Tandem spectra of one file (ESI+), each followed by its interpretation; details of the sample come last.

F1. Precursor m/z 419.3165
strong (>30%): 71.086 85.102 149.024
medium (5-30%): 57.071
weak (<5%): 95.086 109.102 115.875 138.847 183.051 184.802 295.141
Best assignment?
Formula only (level 4): C26H42O4, [M+H]+. Observed at 1111 s.
Annotated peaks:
- 149.024: C8H5O3+
- 109.102: C8H13+
- 85.102: C6H13+
- 71.086: C5H11+
- 57.071: C4H9+

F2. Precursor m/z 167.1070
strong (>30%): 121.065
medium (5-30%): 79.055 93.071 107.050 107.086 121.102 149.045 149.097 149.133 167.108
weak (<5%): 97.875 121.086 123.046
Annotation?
C10H15O2+; most likely C10H14O2 as [M+H]+. No structure assigned. Observed at 1114 s.
Annotated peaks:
- 167.108: C10H15O2+ (precursor)
- 149.097: C10H13O+ (H2O lost)
- 121.102: C9H13+ (CH2O2 lost)
- 121.065: C8H9O+ (C2H6O lost)
- 107.086: C8H11+ (C2H4O2 lost)
- 107.050: C7H7O+ (C3H8O lost)
- 93.071: C7H9+ (C3H6O2 lost)
- 79.055: C6H7+ (C4H8O2 lost)

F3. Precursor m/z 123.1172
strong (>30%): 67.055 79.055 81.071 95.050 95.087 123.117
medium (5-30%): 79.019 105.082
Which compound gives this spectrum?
The ion is C9H15+. Observed at 1111 s.
Annotated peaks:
- 123.117: C9H15+ (precursor)
- 95.087: C7H11+ (C2H4 lost)
- 81.071: C6H9+ (C3H6 lost)
- 79.055: C6H7+ (C3H8 lost)
- 67.055: C5H7+ (C4H8 lost)

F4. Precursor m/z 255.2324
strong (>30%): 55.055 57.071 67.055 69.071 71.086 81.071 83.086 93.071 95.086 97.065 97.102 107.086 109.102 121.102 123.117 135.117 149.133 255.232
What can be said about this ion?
The ion is C16H31O2+. Observed at 1112 s.
Annotated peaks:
- 255.232: C16H31O2+ (precursor)
- 135.117: C10H15+
- 123.117: C9H15+
- 121.102: C9H13+
- 109.102: C8H13+
- 107.086: C8H11+
- 97.102: C7H13+
- 97.065: C6H9O+
- 95.086: C7H11+
- 93.071: C7H9+
- 83.086: C6H11+
- 81.071: C6H9+
- 71.086: C5H11+
- 69.071: C5H9+
- 67.055: C5H7+
- 57.071: C4H9+
- 55.055: C4H7+

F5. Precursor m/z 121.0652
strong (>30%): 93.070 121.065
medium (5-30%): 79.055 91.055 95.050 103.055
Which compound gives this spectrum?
The ion is C8H9O+. Observed at 1114 s.
Annotated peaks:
- 121.065: C8H9O+ (precursor)
- 103.055: C8H7+ (H2O lost)
- 95.050: C6H7O+ (C2H2 lost)
- 93.070: C7H9+ (CO lost)
- 91.055: C7H7+ (CH2O lost)
- 79.055: C6H7+ (C2H2O lost)

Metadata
Organism: Mus musculus
Mass spectrometer: Q-Exactive
Study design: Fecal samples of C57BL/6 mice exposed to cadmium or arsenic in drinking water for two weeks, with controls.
Run details: method: nanoLC Q-Exactive positive DDA; material: feces; strain: C57BL/6; medium: drinking water; time: 2 weeks exposure
Title: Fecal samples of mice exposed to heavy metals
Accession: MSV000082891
